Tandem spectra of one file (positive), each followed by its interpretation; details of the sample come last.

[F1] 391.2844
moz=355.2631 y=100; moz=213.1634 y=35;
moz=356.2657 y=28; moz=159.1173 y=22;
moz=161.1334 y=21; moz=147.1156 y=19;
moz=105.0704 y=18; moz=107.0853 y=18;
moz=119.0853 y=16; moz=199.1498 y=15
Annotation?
Neutral formula C24H40O5 ([M+H-H2O]+); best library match cholic acid, SMILES CC(CCC(=O)O)C1CCC2C3C(O)CC4CC(O)CCC4(C)C3CC(O)C12C. Could also be Cygnocholic acid (CC(CCC(=O)O)C1CC(O)C2C3C(O)CC4CC(O)CCC4(C)C3CCC12C). Retention time: 4.8 min.
Annotated peaks: 105.0704: C8H9+ | 107.0853: C8H11+ | 119.0853: C9H11+ | 159.1173: C12H15+ | 161.1334: C12H17+ | 213.1634: C16H21+ (loss of C8H18O4) | 355.2631: C24H35O2+ (loss of 2 H2O)

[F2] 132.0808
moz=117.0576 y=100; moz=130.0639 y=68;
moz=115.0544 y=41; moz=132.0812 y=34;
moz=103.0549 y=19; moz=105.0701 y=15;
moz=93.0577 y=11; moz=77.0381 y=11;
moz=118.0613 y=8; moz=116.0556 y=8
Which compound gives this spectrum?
The ion is C9H10N+. May be an in-source fragment. Retention time: 2.0 min.
Annotated peaks: 77.0381: C6H5+ (loss of C3H5N) | 93.0577: C6H7N+• | 103.0549: C8H7+ (loss of CH3N) | 105.0701: C8H9+ (loss of HCN) | 115.0544: C9H7+ (loss of NH3) | 117.0576: C8H7N+• | 132.0812: C9H10N+ (precursor)

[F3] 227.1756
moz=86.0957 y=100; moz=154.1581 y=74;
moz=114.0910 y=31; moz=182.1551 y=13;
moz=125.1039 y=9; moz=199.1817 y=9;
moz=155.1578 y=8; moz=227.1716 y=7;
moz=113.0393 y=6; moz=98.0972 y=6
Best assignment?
Ion C12H23N2O2+, likely [M+H]+ of C12H22N2O2; structure open. Class: Carboxylic acids and derivatives. Retention time: 3.2 min.
Annotated peaks: 86.0957: C5H12N+ (loss of C7H11NO2) | 98.0972: C6H12N+ (loss of C6H11NO2) | 113.0393: C9H5+ (loss of C3H18N2O2) | 114.0910: C6H12NO+ (loss of C6H11NO) | 154.1581: C10H20N+ (loss of C2H3NO2) | 199.1817: C11H23N2O+ (loss of CO)
Structure candidates for C12H22N2O2 [M+H]+, most likely first: Cyclo(L-leucyl-leucyl), CC(C)CC1NC(=O)C(CC(C)C)NC1=O, p=51% | Cyclo-(Leu-Ile), CCC(C)C1N=C(O)C(CC(C)C)N=C1O, p=4% | not listed, p=45%

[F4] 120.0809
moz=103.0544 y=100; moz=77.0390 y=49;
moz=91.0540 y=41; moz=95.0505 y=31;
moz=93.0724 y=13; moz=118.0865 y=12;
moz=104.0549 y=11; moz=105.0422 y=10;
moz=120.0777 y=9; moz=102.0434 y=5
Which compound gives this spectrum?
The ion is C8H10N+. Retention time: 1.9 min.
Annotated peaks: 77.0390: C6H5+ (loss of C2H5N) | 91.0540: C7H7+ (loss of CH3N) | 103.0544: C8H7+ (loss of NH3)

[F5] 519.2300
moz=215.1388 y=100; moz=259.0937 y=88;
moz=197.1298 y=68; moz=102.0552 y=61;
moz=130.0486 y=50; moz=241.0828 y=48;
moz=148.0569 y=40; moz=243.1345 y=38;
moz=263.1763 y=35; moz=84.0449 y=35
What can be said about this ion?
Ion C21H35N4O11+, likely [M+H]+ of C21H34N4O11; structure open. Class: Polypeptides. Retention time: 1.8 min.
Annotated peaks: 84.0449: C4H6NO+ | 102.0552: C4H8NO2+ | 215.1388: C10H19N2O3+ | 241.0828: C10H13N2O5+ | 243.1345: C11H19N2O4+ | 259.0937: C10H15N2O6+ | 263.1763: C15H23N2O2+
Structure candidates for C21H34N4O11 [M+H]+, most likely first: CC(C)CC(NC(=O)C(N)CCC(=O)O)C(=O)NC(CCC(=O)O)C(=O)NC(CCC(=O)O)C(=O)O (in silico), p=9% | CCC(C)C(NC(=O)C(N)CCC(=O)O)C(=O)NC(CCC(=O)O)C(=O)NC(CCC(=O)O)C(=O)O (in silico), p=4% | not listed, p=87%

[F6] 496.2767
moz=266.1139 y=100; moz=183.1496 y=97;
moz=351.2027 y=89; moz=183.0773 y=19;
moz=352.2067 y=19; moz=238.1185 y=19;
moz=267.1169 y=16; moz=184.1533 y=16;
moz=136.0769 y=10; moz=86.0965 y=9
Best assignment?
Ion C23H38N5O7+, likely [M+H]+ of C23H37N5O7; structure open. Class: Polypeptides. Retention time: 2.7 min.
Annotated peaks: 86.0965: C5H12N+ | 183.0773: C8H11N2O3+ | 183.1496: C10H19N2O+ | 238.1185: C11H16N3O3+ | 266.1139: C12H16N3O4+ | 351.2027: C17H27N4O4+ (loss of C6H11NO3)
Structure candidates for C23H37N5O7 [M+H]+, most likely first: CCC(C)C(NC(=O)C1CCCN1C(=O)CNC(=O)C1CCC(=O)N1)C(=O)NC(C(=O)O)C(C)C (in silico), p=15% | CC(C)CC(NC(=O)C1CCCN1C(=O)CNC(=O)C1CCC(=O)N1)C(=O)NC(C(=O)O)C(C)C (in silico), p=4% | not listed, p=81%

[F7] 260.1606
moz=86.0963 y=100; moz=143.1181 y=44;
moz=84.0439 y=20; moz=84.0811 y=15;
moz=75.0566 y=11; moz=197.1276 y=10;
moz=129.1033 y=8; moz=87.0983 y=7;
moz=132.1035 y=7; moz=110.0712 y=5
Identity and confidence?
Ion C11H22N3O4+, likely [M+H]+ of C11H21N3O4; structure open. Class: Carboxylic acids and derivatives. Retention time: 1.3 min.
Annotated peaks: 84.0439: C4H6NO+ (loss of C7H16N2O3) | 84.0811: C5H10N+ (loss of C6H12N2O4) | 86.0963: C5H12N+ (loss of C6H10N2O4) | 110.0712: C5H8N3+ (loss of C6H14O4) | 143.1181: C7H15N2O+ (loss of C4H7NO3) | 197.1276: C10H17N2O2+ (loss of CH5NO2)
Structure candidates for C11H21N3O4 [M+H]+, most likely first: Gly-Ile-Ala, CCC(C)C(NC(=O)CN)C(=O)NC(C)C(=O)O, p=9% | Gly-Ala-Ile, CCC(C)C(NC(=O)C(C)NC(=O)CN)C(=O)O, p=6% | Ala-Gly-Ile, CCC(C)C(NC(=O)CNC(=O)C(C)N)C(=O)O, p=4% | Gly-Leu-Ala, CC(C)CC(NC(=O)CN)C(=O)NC(C)C(=O)O, p=3% | not listed, p=78%

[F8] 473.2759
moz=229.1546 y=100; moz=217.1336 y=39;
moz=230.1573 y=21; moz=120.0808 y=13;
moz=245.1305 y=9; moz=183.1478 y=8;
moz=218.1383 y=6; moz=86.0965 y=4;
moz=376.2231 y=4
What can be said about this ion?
Ion C25H37N4O5+, likely [M+H]+ of C25H36N4O5; structure open. Retention time: 2.8 min.
Annotated peaks: 86.0965: C5H12N+ | 120.0808: C8H10N+ | 217.1336: C13H17N2O+ | 229.1546: C11H21N2O3+
Structure candidates for C25H36N4O5 [M+H]+, most likely first: CCC(C)C(NC(=O)C1CCCN1C(=O)C(Cc1ccccc1)NC(=O)C1CCCN1)C(=O)O (in silico), p=19% | CC(C)CC(NC(=O)C1CCCN1C(=O)C(Cc1ccccc1)NC(=O)C1CCCN1)C(=O)O (in silico), p=3% | not listed, p=78%

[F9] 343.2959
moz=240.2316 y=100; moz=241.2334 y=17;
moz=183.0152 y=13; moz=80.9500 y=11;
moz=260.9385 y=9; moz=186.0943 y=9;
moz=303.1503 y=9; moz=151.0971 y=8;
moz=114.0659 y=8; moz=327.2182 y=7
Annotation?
The ion is C19H39N2O3+. Class: Carboxylic acids and derivatives. Retention time: 4.5 min.
Annotated peaks: 240.2316: C15H30NO+ (loss of C4H9NO2)

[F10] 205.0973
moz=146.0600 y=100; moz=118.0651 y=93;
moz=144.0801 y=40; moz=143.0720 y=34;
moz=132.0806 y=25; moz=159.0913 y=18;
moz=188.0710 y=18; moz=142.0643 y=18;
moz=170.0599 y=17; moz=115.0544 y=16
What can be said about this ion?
Neutral formula C11H12N2O2 ([M+H]+); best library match Tryptophan, SMILES NC(Cc1c[nH]c2ccccc12)C(=O)O. Retention time: 1.9 min.
Annotated peaks: 115.0544: C9H7+ (loss of C2H6N2O2) | 118.0651: C8H8N+ from *c1c[nH]c2ccccc12 | 132.0806: C9H10N+ from *Cc1c[nH]c2ccccc12 | 142.0643: C10H8N+ (loss of CH5NO2) | 143.0720: C10H9N+• | 144.0801: C10H10N+ (loss of CH3NO2) | 146.0600: C9H8NO+ (loss of C2H5NO) | 159.0913: C10H11N2+ tryptophan immonium | 170.0599: C11H8NO+ (loss of H2O + NH3) | 188.0710: C11H10NO2+ (loss of NH3)

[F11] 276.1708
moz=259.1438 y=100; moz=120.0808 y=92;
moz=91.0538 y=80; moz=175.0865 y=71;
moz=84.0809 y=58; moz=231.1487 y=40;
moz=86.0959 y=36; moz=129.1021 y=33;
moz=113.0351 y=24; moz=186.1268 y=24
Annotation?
The ion is C15H22N3O2+. Class: Carboxylic acids and derivatives. Retention time: 1.5 min.
Annotated peaks: 84.0809: C5H10N+ (loss of C10H12N2O2) | 86.0959: C5H12N+ (loss of C10H10N2O2) | 91.0538: C7H7+ (loss of C8H15N3O2) | 113.0351: C4H5N2O2+ (loss of C11H17N) | 120.0808: C8H10N+ (loss of C7H12N2O2) | 129.1021: C6H13N2O+ (loss of C9H9NO) | 175.0865: C10H11N2O+ (loss of C5H11NO) | 186.1268: C13H16N+ (loss of C2H6N2O2) | 231.1487: C14H19N2O+ (loss of CH3NO) | 259.1438: C15H19N2O2+ (loss of NH3)

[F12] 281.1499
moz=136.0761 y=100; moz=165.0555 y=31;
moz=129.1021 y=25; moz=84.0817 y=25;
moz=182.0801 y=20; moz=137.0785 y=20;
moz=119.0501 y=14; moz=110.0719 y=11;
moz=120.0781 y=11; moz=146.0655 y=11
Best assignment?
Ion C14H21N2O4+, likely [M+H]+ of C14H20N2O4; structure open. Class: Carboxylic acids and derivatives. Retention time: 1.4 min.
Annotated peaks: 84.0817: C5H10N+ (loss of C9H11NO4) | 119.0501: C8H7O+ (loss of C6H14N2O3) | 129.1021: C6H13N2O+ (loss of C8H8O3) | 136.0761: C8H10NO+ (loss of C6H11NO3) | 165.0555: C9H9O3+ (loss of C5H12N2O) | 182.0801: C9H12NO3+ (loss of C5H9NO)
Structure candidates for C14H20N2O4 [M+H]+, most likely first: 2-(5-aminopentanoylamino)-3-(4-hydroxyphenyl)propanoic acid, NCCCCC(=O)NC(Cc1ccc(O)cc1)C(=O)O, p=15% | CC(C)(N)CC(=O)NC(Cc1ccc(O)cc1)C(=O)O, p=11% | CCC(CN)C(=O)NC(Cc1ccc(O)cc1)C(=O)O, p=8% | 2-(4-aminopentanoylamino)-3-(4-hydroxyphenyl)propanoic acid, CC(N)CCC(=O)NC(Cc1ccc(O)cc1)C(=O)O, p=7% | CNCCCC(=O)NC(Cc1ccc(O)cc1)C(=O)O, p=5% | not listed, p=54%

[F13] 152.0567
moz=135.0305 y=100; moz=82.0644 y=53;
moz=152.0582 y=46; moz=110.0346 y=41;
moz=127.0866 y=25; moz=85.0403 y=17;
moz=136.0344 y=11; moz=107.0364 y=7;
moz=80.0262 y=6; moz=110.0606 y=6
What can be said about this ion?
The ion is C5H6N5O+. Class: Imidazopyrimidines. Retention time: 0.9 min.
Annotated peaks: 85.0403: C3H5N2O+ (loss of C2HN3) | 110.0346: C4H4N3O+ (loss of CH2N2) | 135.0305: C5H3N4O+ (loss of NH3) | 152.0582: C5H6N5O+ (precursor)

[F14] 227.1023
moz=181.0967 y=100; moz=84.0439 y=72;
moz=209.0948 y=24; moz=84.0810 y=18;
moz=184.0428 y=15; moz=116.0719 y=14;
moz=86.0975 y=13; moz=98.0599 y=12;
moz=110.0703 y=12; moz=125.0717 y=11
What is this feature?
The ion is C10H15N2O4+. Class: Carboxylic acids and derivatives. Retention time: 1.5 min.
Annotated peaks: 84.0439: C4H6NO+ (loss of C6H9NO3) | 84.0810: C5H10N+ (loss of C5H5NO4) | 98.0599: C5H8NO+ (loss of C5H7NO3) | 125.0717: C6H9N2O+ (loss of C4H6O3) | 181.0967: C9H13N2O2+ (loss of CH2O2)

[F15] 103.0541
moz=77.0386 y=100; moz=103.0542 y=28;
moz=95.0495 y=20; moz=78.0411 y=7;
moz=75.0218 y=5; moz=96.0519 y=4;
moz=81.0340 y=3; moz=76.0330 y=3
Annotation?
The ion is C8H7+. Retention time: 1.1 min.
Annotated peaks: 77.0386: C6H5+ (loss of C2H2) | 103.0542: C8H7+ (precursor)

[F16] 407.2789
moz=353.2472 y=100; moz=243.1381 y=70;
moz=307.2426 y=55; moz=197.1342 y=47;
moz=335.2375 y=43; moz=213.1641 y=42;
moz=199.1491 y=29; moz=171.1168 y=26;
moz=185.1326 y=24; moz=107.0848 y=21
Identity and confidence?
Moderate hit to 3-alpha-7-beta-12-keto, CC(CCC(=O)O)C1CCC2C3C(O)CC4CC(O)CCC4(C)C3CC(=O)C12C; C24H38O5 as [M+H]+. The formula is firmer than the structure. Class: Lipids and lipid-like molecules > Steroids and steroid derivatives. Retention time: 4.5 min.
Annotated peaks: 107.0848: C8H11+ | 171.1168: C13H15+ | 185.1326: C14H17+ | 199.1491: C15H19+ | 213.1641: C16H21+ (loss of C8H18O5) | 307.2426: C23H31+ (loss of CH8O5) | 335.2375: C24H31O+ (loss of H8O4) | 353.2472: C24H33O2+ (loss of 3 H2O)

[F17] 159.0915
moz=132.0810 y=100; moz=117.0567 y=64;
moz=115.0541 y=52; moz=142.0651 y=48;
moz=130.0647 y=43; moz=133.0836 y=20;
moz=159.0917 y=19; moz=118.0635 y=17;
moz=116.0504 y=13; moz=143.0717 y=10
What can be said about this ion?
The ion is C10H11N2+. Class: Indoles and derivatives. Retention time: 2.0 min.
Annotated peaks: 115.0541: C9H7+ (loss of CH4N2) | 116.0504: C8H6N+ (loss of C2H5N) | 117.0567: C8H7N+• | 130.0647: C9H8N+ (loss of CH3N) | 132.0810: C9H10N+ (loss of HCN) | 142.0651: C10H8N+ (loss of NH3) | 159.0917: C10H11N2+ (precursor)

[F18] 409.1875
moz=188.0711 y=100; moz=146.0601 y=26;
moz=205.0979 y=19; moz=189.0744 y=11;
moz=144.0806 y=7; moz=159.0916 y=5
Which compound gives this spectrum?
The ion is C22H25N4O4+. Class: Indoles and derivatives. Retention time: 2.0 min.
Annotated peaks: 144.0806: C10H10N+ | 146.0601: C9H8NO+ | 159.0916: C10H11N2+ | 188.0711: C11H10NO2+ | 205.0979: C11H13N2O2+
Structure candidates for C11H12N2O2 [2M+H]+, most likely first: Tryptophan, NC(Cc1c[nH]c2ccccc12)C(=O)O, p=30% | not listed, p=70%

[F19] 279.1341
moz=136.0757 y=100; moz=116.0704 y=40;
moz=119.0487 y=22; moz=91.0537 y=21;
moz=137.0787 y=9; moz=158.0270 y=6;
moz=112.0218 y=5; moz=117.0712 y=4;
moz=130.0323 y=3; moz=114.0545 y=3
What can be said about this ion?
[M+H]+ of C14H18N2O4. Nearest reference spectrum tyrosyl-proline, NC(Cc1ccc(O)cc1)C(=O)N1CCCC1C(=O)O; the fit is partial, so an isomer is as likely. Retention time: 1.7 min.
Annotated peaks: 91.0537: C7H7+ (loss of C7H12N2O4) | 114.0545: C5H8NO2+ (loss of C9H11NO2) | 116.0704: C5H10NO2+ (loss of C9H9NO2) | 119.0487: C8H7O+ (loss of C6H12N2O3) | 136.0757: C8H10NO+ (loss of C6H9NO3)

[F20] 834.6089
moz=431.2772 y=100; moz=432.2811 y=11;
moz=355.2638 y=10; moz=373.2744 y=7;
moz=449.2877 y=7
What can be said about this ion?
Tentative composition C48H84NO10+. Retention time: 4.9 min.
Annotated peaks: 355.2638: C24H35O2+ | 373.2744: C24H37O3+ | 431.2772: C26H39O5+ | 449.2877: C26H41O6+

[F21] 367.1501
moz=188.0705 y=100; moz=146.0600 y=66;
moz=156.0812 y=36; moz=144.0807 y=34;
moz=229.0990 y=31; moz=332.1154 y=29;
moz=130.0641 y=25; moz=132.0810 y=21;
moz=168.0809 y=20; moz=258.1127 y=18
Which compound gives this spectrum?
Level 3: C17H22N2O7 | [M+H]+ | 1-beta-D-Glucopyranosyl-L-tryptophan or isomer | NC(Cc1cn(C2OC(CO)C(O)C(O)C2O)c2ccccc12)C(=O)O. Compound class: Nucleosides, nucleotides, and analogues > Nucleoside and nucleotide analogues. Retention time: 1.9 min.
Annotated peaks: 132.0810: C9H10N+ | 144.0807: C10H10N+ | 146.0600: C9H8NO+ | 156.0812: C11H10N+ | 168.0809: C12H10N+ (loss of C5H13NO7) | 188.0705: C11H10NO2+ (loss of C6H13NO5) | 258.1127: C15H16NO3+ (loss of C2H7NO4)

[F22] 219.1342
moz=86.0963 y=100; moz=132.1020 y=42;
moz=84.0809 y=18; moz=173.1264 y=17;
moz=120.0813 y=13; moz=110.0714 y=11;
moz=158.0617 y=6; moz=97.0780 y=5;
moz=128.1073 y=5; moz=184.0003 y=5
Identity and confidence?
Ion C9H19N2O4+, likely [M+H]+ of C9H18N2O4; structure open. Class: Carboxylic acids and derivatives. Retention time: 1.1 min.
Annotated peaks: 84.0809: C5H10N+ (loss of C4H9NO4) | 86.0963: C5H12N+ (loss of C4H7NO4) | 120.0813: C8H10N+ (loss of CH9NO4) | 128.1073: C7H14NO+ (loss of C2H5NO3) | 132.1020: C6H14NO2+ (loss of C3H5NO2)
Structure candidates for C9H18N2O4 [M+H]+, most likely first: Serylleucine, CC(C)CC(NC(=O)C(N)CO)C(=O)O, p=30% | Ser-Ile, CCC(C)C(NC(=O)C(N)CO)C(=O)O, p=6% | not listed, p=64%

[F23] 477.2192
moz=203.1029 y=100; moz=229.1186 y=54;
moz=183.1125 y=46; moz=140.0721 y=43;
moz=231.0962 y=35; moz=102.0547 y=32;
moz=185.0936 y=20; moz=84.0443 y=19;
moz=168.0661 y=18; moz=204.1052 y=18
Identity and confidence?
Ion C19H33N4O10+, likely [M+H]+ of C19H32N4O10; structure open. Class: Polypeptides. Retention time: 1.5 min.
Annotated peaks: 84.0443: C4H6NO+ | 102.0547: C4H8NO2+ | 168.0661: C8H10NO3+ | 183.1125: C9H15N2O2+ | 185.0936: C11H11N3+• | 203.1029: C8H15N2O4+ | 229.1186: C10H17N2O4+ | 231.0962: C9H15N2O5+
Structure candidates for C19H32N4O10 [M+H]+, most likely first: CC(C)C(NC(=O)C(CCC(=O)O)NC(=O)C(CCC(=O)O)NC(=O)C(N)C(C)O)C(=O)O (in silico), p=14% | not listed, p=86%

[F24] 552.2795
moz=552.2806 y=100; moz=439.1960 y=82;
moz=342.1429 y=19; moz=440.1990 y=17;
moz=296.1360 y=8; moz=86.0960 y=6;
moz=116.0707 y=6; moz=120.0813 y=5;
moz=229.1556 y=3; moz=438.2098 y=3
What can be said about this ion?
Ion C27H39N5NaO6+, likely [M+Na]+ of C27H39N5O6; structure open. Class: Polypeptides. Retention time: 2.8 min.
Annotated peaks: 86.0960: C5H12N+ | 116.0707: C5H10NO2+ | 120.0813: C8H10N+ | 552.2806: C27H39N5NaO6+ (precursor)
Structure candidates for C27H39N5O6 [M+Na]+, most likely first: CCC(C)C(NC(=O)C1CCCN1C(=O)C(Cc1ccccc1)NC(=O)C1CCCN1C(=O)CN)C(=O)O, p=48% | CC(C)CC(NC(=O)C1CCCN1C(=O)C(Cc1ccccc1)NC(=O)C1CCCN1C(=O)CN)C(=O)O, p=11% | not listed, p=41%

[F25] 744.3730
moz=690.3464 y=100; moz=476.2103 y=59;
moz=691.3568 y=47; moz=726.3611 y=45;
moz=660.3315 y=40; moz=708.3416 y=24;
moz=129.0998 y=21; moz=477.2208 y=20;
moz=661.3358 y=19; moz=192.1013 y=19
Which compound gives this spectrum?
C37H49F3N7O6+ fits the precursor and fragments; [M+H]+ of C37H48F3N7O6. Structure not assigned. Retention time: 2.1 min.
Annotated peaks: 690.3464: C35H47F3N5O6+ (loss of C2H2N2) | 691.3568: C35H48F3N5O6+• | 708.3416: C37H46F2N6O6+• | 726.3611: C37H47F3N7O5+ (loss of H2O)

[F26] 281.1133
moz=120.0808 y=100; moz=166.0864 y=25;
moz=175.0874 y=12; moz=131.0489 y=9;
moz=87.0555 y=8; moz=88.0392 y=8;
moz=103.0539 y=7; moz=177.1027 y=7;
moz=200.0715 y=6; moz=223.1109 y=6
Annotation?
Formula C13H16N2O5, ion [M+H]+. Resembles Asp-Phe (NC(CC(=O)O)C(=O)NC(Cc1ccccc1)C(=O)O) but not peak for peak; possibly an isomer. Retention time: 2.1 min.
Annotated peaks: 88.0392: C3H6NO2+ (loss of C10H11NO3) | 103.0539: C8H7+ (loss of C5H10N2O5) | 120.0808: C8H10N+ (loss of C5H7NO5) | 131.0489: C9H7O+ (loss of C4H10N2O4) | 166.0864: C9H12NO2+ (loss of C4H5NO3) | 175.0874: C10H11N2O+ (loss of C3H6O4) | 200.0715: C12H10NO2+ (loss of CH7NO3)

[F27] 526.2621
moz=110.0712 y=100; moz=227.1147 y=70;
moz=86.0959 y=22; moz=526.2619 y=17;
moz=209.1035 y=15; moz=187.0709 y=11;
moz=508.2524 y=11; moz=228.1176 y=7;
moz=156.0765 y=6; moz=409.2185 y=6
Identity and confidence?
Ion C22H36N7O8+, likely [M+H]+ of C22H35N7O8; structure open. Class: Polypeptides. Retention time: 1.6 min.
Annotated peaks: 86.0959: C5H12N+ | 110.0712: C5H8N3+ | 156.0765: C6H10N3O2+ | 187.0709: C7H11N2O4+ | 209.1035: C9H13N4O2+ | 227.1147: C9H15N4O3+ | 409.2185: C18H29N6O5+ (loss of C4H7NO3) | 508.2524: C22H34N7O7+ (loss of H2O) | 526.2619: C22H36N7O8+ (precursor)
Structure candidates for C22H35N7O8 [M+H]+, most likely first: CCC(C)C(NC(=O)CNC(=O)C(N)CCC(=O)O)C(=O)NC(Cc1cnc[nH]1)C(=O)NC(C)C(=O)O (in silico), p=14% | CC(C)CC(NC(=O)CNC(=O)C(N)CCC(=O)O)C(=O)NC(Cc1cnc[nH]1)C(=O)NC(C)C(=O)O, p=8% | not listed, p=78%

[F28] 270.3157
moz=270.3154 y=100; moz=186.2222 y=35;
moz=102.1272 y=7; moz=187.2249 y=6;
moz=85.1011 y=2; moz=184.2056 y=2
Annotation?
The ion is C18H40N+. Class: Organonitrogen compounds. Retention time: 5.4 min.
Annotated peaks: 85.1011: C6H13+ (loss of C12H27N) | 102.1272: C6H16N+ (loss of C12H24) | 184.2056: C12H26N+ (loss of C6H14) | 186.2222: C12H28N+ (loss of C6H12) | 270.3154: C18H40N+ (precursor)

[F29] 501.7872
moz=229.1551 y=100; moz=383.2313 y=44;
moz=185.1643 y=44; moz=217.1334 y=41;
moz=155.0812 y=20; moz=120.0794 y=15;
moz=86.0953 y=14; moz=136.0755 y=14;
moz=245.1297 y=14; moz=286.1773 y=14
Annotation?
Unassigned. Retention time: 3.3 min.

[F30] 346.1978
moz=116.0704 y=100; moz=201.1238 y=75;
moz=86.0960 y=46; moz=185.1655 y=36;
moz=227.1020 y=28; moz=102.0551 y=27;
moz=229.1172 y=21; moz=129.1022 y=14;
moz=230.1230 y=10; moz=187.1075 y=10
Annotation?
Ion C15H28N3O6+, likely [M+H]+ of C15H27N3O6; structure open. Retention time: 1.4 min.
Annotated peaks: 86.0960: C5H12N+ | 102.0551: C4H8NO2+ | 116.0704: C5H10NO2+ | 129.1022: C6H13N2O+ | 185.1655: C10H21N2O+ (loss of C5H7NO5) | 187.1075: C8H15N2O3+ (loss of C7H13NO3) | 201.1238: C9H17N2O3+ (loss of C6H11NO3) | 227.1020: C10H15N2O4+ (loss of C5H13NO2) | 229.1172: C10H17N2O4+ (loss of C5H11NO2)

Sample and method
Instrument: maXis
Run details: extract: methanol; method: polar C18 reverse phase, positive ESI, maXis Q-ToF; run type: medium control; time: 72 h anaerobic incubation
Project: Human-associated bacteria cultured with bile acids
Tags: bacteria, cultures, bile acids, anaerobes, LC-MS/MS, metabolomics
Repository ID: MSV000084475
